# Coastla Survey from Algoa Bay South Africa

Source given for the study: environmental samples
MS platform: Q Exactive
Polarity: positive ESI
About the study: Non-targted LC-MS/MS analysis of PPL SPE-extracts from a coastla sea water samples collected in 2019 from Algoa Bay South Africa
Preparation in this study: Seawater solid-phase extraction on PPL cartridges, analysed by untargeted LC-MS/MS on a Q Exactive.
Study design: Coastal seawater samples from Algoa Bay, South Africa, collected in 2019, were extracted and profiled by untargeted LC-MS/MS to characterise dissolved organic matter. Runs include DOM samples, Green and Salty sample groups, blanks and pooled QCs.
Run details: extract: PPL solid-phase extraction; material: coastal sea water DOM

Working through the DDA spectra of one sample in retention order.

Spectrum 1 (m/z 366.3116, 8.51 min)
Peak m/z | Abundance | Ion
126.0528 | 3.9 | 
263.2173 | 4.3 | 
308.2755 | 5.8 | 
330.2903 | 12.7 | C21H36N3+ (loss of 2 H2O)
348.3012 | 100.0 | C21H38N3O+ (loss of H2O)
366.3137 | 58.3 | C21H40N3O2+ (precursor)
-> Likely formula C21H39N3O2 ([M+H]+, ion C21H40N3O2+).
Possible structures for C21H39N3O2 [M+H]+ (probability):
  C=C(CCC(C)C)C1CCC(C)(O)C2CCC(O)(CCNC(=N)N)C2C1 (in silico) (6%)
  CCCCCCC(O)CCCCCCCCC(=O)NCCc1c[nH]cn1 (in silico) (4%)
  something else (90%)

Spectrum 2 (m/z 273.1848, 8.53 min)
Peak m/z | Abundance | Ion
109.0651 | 14.5 | C7H9O+
119.0859 | 5.7 | C9H11+
121.1012 | 6.3 | C9H13+
131.0857 | 5.2 | C10H11+
133.1013 | 4.8 | C10H13+
135.0804 | 4.6 | C9H11O+
143.0856 | 5.3 | C11H11+
145.1014 | 6.4 | C11H13+
157.1013 | 17.9 | C12H13+
159.1170 | 5.0 | C12H15+
161.0962 | 10.4 | C11H13O+
161.1321 | 6.2 | C12H17+
171.1168 | 10.6 | C13H15+
173.1330 | 5.6 | C13H17+
175.1118 | 4.8 | C12H15O+ (loss of C6H10O)
203.1068 | 21.8 | C13H15O2+ (loss of C5H10)
213.1638 | 34.8 | C16H21+ (loss of C2H4O2)
215.1434 | 6.0 | C15H19O+ (loss of C3H6O)
217.1219 | 5.6 | C14H17O2+ (loss of C4H8)
231.1744 | 35.5 | C16H23O+ (loss of C2H2O)
255.1746 | 5.6 | C18H23O+ (loss of H2O)
273.1852 | 100.0 | C18H25O2+ (precursor)
-> Composition C18H25O2+; not identified further.

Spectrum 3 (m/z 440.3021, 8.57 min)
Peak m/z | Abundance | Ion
81.0706 | 5.0 | C6H9+
86.0970 | 3.1 | 
93.0704 | 5.2 | C7H9+
95.0858 | 6.2 | C7H11+
105.0703 | 4.9 | C8H9+
107.0863 | 6.8 | C8H11+
109.1015 | 8.1 | C8H13+
119.0859 | 5.1 | C9H11+
121.1015 | 5.4 | C9H13+
123.1171 | 5.2 | C9H15+
135.1171 | 5.1 | C10H15+
145.1012 | 3.1 | 
147.1171 | 5.3 | C11H15+
149.1327 | 3.8 | 
152.0569 | 79.1 | C5H6N5O+
153.0412 | 8.6 | C5H5N4O2+
164.0568 | 100.0 | C6H6N5O+
201.1644 | 3.5 | 
271.2409 | 6.0 | 
422.2920 | 32.3 | C25H36N5O+ (loss of H2O)
440.3002 | 4.4 | C25H38N5O2+ (precursor)
-> Ion formula probably C25H38N5O2+.

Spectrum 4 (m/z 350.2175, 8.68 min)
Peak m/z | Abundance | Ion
83.0498 | 53.4 | C5H7O+
101.0602 | 51.3 | C5H9O2+
115.0757 | 100.0 | C6H11O2+
133.0862 | 12.7 | C6H13O3+
183.1018 | 6.3 | C10H15O3+
201.1123 | 3.5 | 
215.1280 | 5.0 | C11H19O4+
233.1384 | 4.3 | C11H21O5+
-> Likely formula C16H28O7 ([M+NH4]+, ion C16H32NO7+).

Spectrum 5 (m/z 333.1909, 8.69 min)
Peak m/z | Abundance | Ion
81.0705 | 3.1 | 
83.0498 | 57.7 | C5H7O+
101.0602 | 53.4 | C5H9O2+
115.0757 | 100.0 | C6H11O2+
133.0860 | 10.9 | C6H13O3+
144.0809 | 4.4 | 
315.1952 | 4.6 | 
-> Likely formula C16H28O7 ([M+H]+, ion C16H29O7+). Class: Fatty Acyls.

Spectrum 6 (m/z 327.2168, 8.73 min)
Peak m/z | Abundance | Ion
81.0705 | 8.3 | C6H9+
107.0860 | 3.5 | 
109.0652 | 4.4 | C7H9O+
111.0444 | 18.3 | C6H7O2+
123.1171 | 4.4 | C9H15+
133.1013 | 3.4 | 
137.0598 | 100.0 | C8H9O2+
147.1168 | 5.5 | C11H15+
149.0962 | 3.6 | 
161.0962 | 8.8 | C11H13O+
175.1119 | 5.9 | C12H15O+
189.1639 | 12.8 | C14H21+
199.1481 | 3.6 | 
207.1746 | 4.8 | C14H23O+
217.1588 | 15.7 | C15H21O+
235.1693 | 20.4 | C15H23O2+ (loss of C3H8O3)
253.1797 | 3.6 | 
-> Ion formula probably C18H31O5+.

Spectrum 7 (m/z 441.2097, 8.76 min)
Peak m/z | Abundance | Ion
123.0419 | 1.6 | 
141.0524 | 5.6 | C5H10NaO3+
150.0776 | 3.7 | 
223.0942 | 33.2 | C10H16NaO4+
241.1048 | 45.9 | C10H18NaO5+
323.1466 | 30.6 | C15H24NaO6+
341.1573 | 28.1 | C15H26NaO7+
441.2098 | 100.0 | C20H34NaO9+ (precursor)
-> Likely formula C20H34O9 ([M+Na]+, ion C20H34NaO9+).

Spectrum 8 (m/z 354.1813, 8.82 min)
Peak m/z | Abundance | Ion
130.0654 | 26.3 | C9H8N+
144.0809 | 6.9 | C10H10N+
163.1230 | 25.1 | C10H15N2+
183.1132 | 9.0 | C9H15N2O2+
190.0742 | 5.9 | 
191.1184 | 9.5 | C11H15N2O+
208.0871 | 10.2 | C13H10N3+
211.1083 | 8.1 | C10H15N2O3+
219.1130 | 28.3 | C12H15N2O2+
263.1049 | 16.2 | C16H13N3O+•
264.1138 | 7.4 | C16H14N3O+ (loss of C4H10O2)
289.1210 | 13.0 | C18H15N3O+•
290.1645 | 7.6 | 
292.1444 | 100.0 | C18H18N3O+ (loss of C2H6O2)
293.1525 | 48.7 | C18H19N3O+•
294.1601 | 23.9 | C18H20N3O+ (loss of C2H4O2)
308.1399 | 6.8 | C18H18N3O2+ (loss of C2H6O)
308.1762 | 30.3 | C19H22N3O+ (loss of CH2O2)
310.1551 | 97.4 | C18H20N3O2+ (loss of C2H4O)
318.1602 | 36.3 | C20H20N3O+ (loss of 2 H2O)
336.1706 | 74.7 | C20H22N3O2+ (loss of H2O)
354.1815 | 20.0 | C20H24N3O3+ (precursor)
-> Likely formula C20H23N3O3 ([M+H]+, ion C20H24N3O3+).

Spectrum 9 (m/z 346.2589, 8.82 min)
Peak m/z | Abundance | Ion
81.0706 | 4.1 | C6H9+
82.0294 | 21.4 | C4H4NO+
83.0134 | 28.1 | C4H3O2+
84.0451 | 5.7 | C4H6NO+
95.0860 | 9.4 | C7H11+
96.0450 | 5.6 | C5H6NO+
100.0398 | 100.0 | C4H6NO2+
109.1014 | 6.0 | C8H13+
114.0554 | 10.1 | C5H8NO2+
130.0502 | 13.7 | C5H8NO3+
222.2221 | 3.5 | 
292.2276 | 5.0 | C18H30NO2+ (loss of 3 H2O)
310.2384 | 13.4 | C18H32NO3+ (loss of 2 H2O)
328.2478 | 20.9 | 
-> Likely formula C18H35NO5 ([M+H]+, ion C18H36NO5+).

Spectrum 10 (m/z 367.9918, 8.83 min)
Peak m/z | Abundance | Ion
144.0446 | 1.1 | C9H6NO+
168.0445 | 10.0 | C11H6NO+
198.9387 | 3.6 | C7H4BrO2+
204.0809 | 1.1 | C15H10N+
205.0880 | 0.7 | 
220.0754 | 0.8 | C15H10NO+
232.0753 | 1.4 | C16H10NO+
233.0835 | 13.8 | C16H11NO+•
260.0706 | 5.0 | C17H10NO2+
261.0785 | 19.0 | C17H11NO2+•
288.0655 | 5.1 | C18H10NO3+ (loss of HBr)
289.0732 | 5.2 | C18H11NO3+•
312.0014 | 1.5 | 
321.9867 | 1.3 | C17H9BrNO+ (loss of CH2O2)
339.9967 | 4.8 | C17H11BrNO2+ (loss of CO)
349.9811 | 4.7 | C18H9BrNO2+ (loss of H2O)
367.9918 | 100.0 | C18H11BrNO3+ (precursor)
-> Likely formula C18H10BrNO3 ([M+H]+, ion C18H11BrNO3+).
Possible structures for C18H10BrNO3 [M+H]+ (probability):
  3-[(6-bromo-4-oxochromen-3-yl)methylidene]-1H-indol-2-one, O=C1Nc2ccccc2C1=Cc1coc2ccc(Br)cc2c1=O (24%)
  5-bromo-2-(3-hydroxyquinolin-2-yl)indene-1,3-dione, O=C1c2ccc(Br)cc2C(=O)C1c1nc2ccccc2cc1O (12%)
  C.I. Disperse Yellow 64, O=C1c2ccccc2C(=O)C1c1nc2ccccc2c(Br)c1O (3%)
  something else (61%)

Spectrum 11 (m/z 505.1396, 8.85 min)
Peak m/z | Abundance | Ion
144.0446 | 7.1 | C9H6NO+
188.0349 | 4.9 | C10H6NO3+
202.0504 | 8.8 | C11H8NO3+
246.0910 | 12.1 | C17H12NO+
274.0862 | 91.2 | C18H12NO2+
371.1193 | 6.9 | C26H15N2O+
388.1184 | 7.1 | 
399.1134 | 24.2 | C27H15N2O2+
400.1215 | 5.0 | 
401.1281 | 6.1 | 
415.1050 | 6.1 | 
416.1154 | 21.4 | C27H16N2O3+•
427.1081 | 36.6 | C28H15N2O3+ (loss of C2H6O3)
428.1160 | 24.1 | C28H16N2O3+•
431.1388 | 13.7 | C28H19N2O3+ (loss of C2H2O3)
443.1013 | 9.2 | 
444.1105 | 100.0 | C28H16N2O4+•
445.1185 | 20.9 | C28H17N2O4+ (loss of C2H4O2)
455.1035 | 16.1 | C29H15N2O4+ (loss of CH6O2)
459.1343 | 85.8 | C29H19N2O4+ (loss of CH2O2)
487.1291 | 81.0 | C30H19N2O5+ (loss of H2O)
505.1411 | 8.3 | C30H21N2O6+ (precursor)
-> Composition C30H21N2O6+; not identified further.

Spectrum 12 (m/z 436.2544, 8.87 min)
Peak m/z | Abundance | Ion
83.0498 | 100.0 | C5H7O+
101.0602 | 81.7 | C5H9O2+
119.0706 | 4.7 | C5H11O3+
183.1017 | 15.5 | C10H15O3+
201.1122 | 13.3 | C10H17O4+
219.1226 | 5.5 | C10H19O5+
-> Likely formula C20H34O9 ([M+NH4]+, ion C20H38NO9+).

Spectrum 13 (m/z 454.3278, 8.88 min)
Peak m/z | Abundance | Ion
81.0706 | 16.4 | C6H9+
93.0705 | 11.1 | C7H9+
95.0861 | 18.2 | C7H11+
107.0860 | 11.6 | C8H11+
109.1015 | 10.7 | C8H13+
113.0714 | 45.6 | C5H9N2O+
114.0554 | 11.9 | C5H8NO2+
115.0870 | 73.4 | C5H11N2O+
116.0711 | 6.8 | C5H10NO2+
121.1015 | 14.5 | C9H13+
135.1169 | 13.4 | C10H15+
147.1168 | 6.9 | C11H15+
149.1326 | 7.9 | C11H17+
159.0766 | 100.0 | C6H11N2O3+
159.1165 | 7.5 | 
173.1328 | 6.8 | 
243.2110 | 8.4 | 
261.2214 | 25.4 | C18H29O+
373.2854 | 7.4 | 
393.3113 | 8.7 | 
401.2798 | 10.8 | 
419.2906 | 19.8 | 
-> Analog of FA 19:2 amide of citrulline; mass difference +1.9793, +O -CH2. Formula C24H43N3O5, [M+H]+. The scaffold is a hypothesis.

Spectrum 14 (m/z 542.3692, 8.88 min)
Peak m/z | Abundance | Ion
144.1020 | 10.3 | C7H14NO2+
165.1271 | 3.9 | 
236.1494 | 100.0 | C10H22NO5+
289.2162 | 5.8 | C19H29O2+
506.3481 | 30.9 | C29H48NO6+ (loss of 2 H2O)
524.3589 | 98.3 | C29H50NO7+ (loss of H2O)
542.3667 | 3.1 | C29H52NO8+ (precursor)
-> Ion formula probably C29H52NO8+.

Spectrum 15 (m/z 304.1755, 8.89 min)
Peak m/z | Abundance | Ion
83.0498 | 100.0 | C5H7O+
87.0448 | 4.5 | C4H7O2+
101.0602 | 42.9 | C5H9O2+
169.0861 | 17.9 | C9H13O3+
183.1016 | 5.3 | C10H15O3+
187.0965 | 10.5 | C9H15O4+
287.1485 | 6.0 | 
-> Composition C14H26NO6+; not identified further.

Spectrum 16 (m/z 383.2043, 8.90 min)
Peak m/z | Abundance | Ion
95.0860 | 2.6 | 
109.1014 | 2.6 | 
133.1013 | 2.4 | 
137.0578 | 3.8 | C6H10NaO2+
155.0680 | 19.7 | C6H12NaO3+
251.1253 | 25.7 | C12H20NaO4+
269.1362 | 74.9 | C12H22NaO5+
383.2043 | 100.0 | C18H32NaO7+ (precursor)
-> Likely formula C18H32O7 ([M+Na]+, ion C18H32NaO7+).
Possible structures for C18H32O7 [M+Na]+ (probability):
  CC1OC(OC2CCC(OC3CCC(O)OC3C)OC2C)CCC1O (5%)
  Stagonosporaic acid B, CCC(C)C(O)C(=O)OC(C(=O)OC(C(=O)O)C(C)CC)C(C)CC (4%)
  CCCC(O)CC(=O)OC(CCC)CC(=O)OC(CCC)CC(=O)O (in silico) (4%)
  something else (87%)

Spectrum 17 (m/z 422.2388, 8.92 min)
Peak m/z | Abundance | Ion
81.0703 | 3.2 | 
83.0498 | 100.0 | C5H7O+
87.0447 | 20.8 | C4H7O2+
101.0602 | 62.2 | C5H9O2+
105.0546 | 4.1 | C4H9O3+
115.0757 | 36.5 | C6H11O2+
119.0706 | 11.6 | C5H11O3+
133.0858 | 3.8 | 
136.0622 | 7.3 | 
155.0704 | 8.5 | C8H11O3+
169.0861 | 20.0 | C9H13O3+
173.0807 | 4.4 | C8H13O4+
183.1009 | 3.3 | 
187.0963 | 11.0 | C9H15O4+
201.1122 | 7.0 | C10H17O4+
205.1065 | 4.9 | C9H17O5+
219.1224 | 10.4 | C10H19O5+
354.2425 | 3.0 | 
-> Likely formula C19H32O9 ([M+NH4]+, ion C19H36NO9+).

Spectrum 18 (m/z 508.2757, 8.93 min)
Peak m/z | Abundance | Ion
83.0498 | 100.0 | C5H7O+
87.0446 | 10.5 | C4H7O2+
101.0602 | 51.2 | C5H9O2+
119.0707 | 3.3 | 
155.0706 | 5.0 | C8H11O3+
169.0862 | 21.9 | C9H13O3+
183.1018 | 7.8 | C10H15O3+
187.0966 | 7.2 | C9H15O4+
205.1074 | 3.9 | 
287.1493 | 4.1 | C14H23O6+
421.2581 | 3.5 | 
-> Likely formula C23H38O11 ([M+NH4]+, ion C23H42NO11+). Class: Carboxylic acids and derivatives.

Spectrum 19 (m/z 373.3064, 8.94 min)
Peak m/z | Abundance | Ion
115.0870 | 100.0 | C5H11N2O+
116.0710 | 8.6 | C5H10NO2+
141.0660 | 3.0 | 
319.2751 | 3.6 | 
337.2851 | 10.6 | C20H37N2O2+ (loss of 2 H2O)
355.2954 | 12.0 | C20H39N2O3+ (loss of H2O)
373.3062 | 5.3 | C20H41N2O4+ (precursor)
-> Likely formula C20H40N2O4 ([M+H]+, ion C20H41N2O4+). Class: Carboxylic acids and derivatives.

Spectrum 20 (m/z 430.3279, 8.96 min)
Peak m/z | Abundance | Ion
81.0706 | 9.3 | C6H9+
83.0862 | 5.2 | C6H11+
93.0704 | 4.4 | C7H9+
95.0862 | 5.4 | C7H11+
107.0858 | 4.1 | C8H11+
109.1015 | 5.7 | C8H13+
113.0714 | 33.5 | C5H9N2O+
114.0551 | 7.9 | C5H8NO2+
115.0869 | 39.6 | C5H11N2O+
116.0710 | 4.3 | C5H10NO2+
121.1015 | 10.0 | C9H13+
123.1166 | 4.9 | C9H15+
135.1169 | 8.6 | C10H15+
149.1324 | 4.0 | C11H17+
159.0766 | 100.0 | C6H11N2O3+
219.2112 | 4.8 | C16H27+
237.2214 | 7.1 | C16H29O+
351.3014 | 10.4 | C21H39N2O2+ (loss of CH5NO3)
369.3094 | 9.1 | 
377.2811 | 3.2 | 
395.2908 | 61.6 | C22H39N2O4+ (loss of H2O + NH3)
-> Ion formula probably C22H44N3O5+. Class: Carboxylic acids and derivatives.
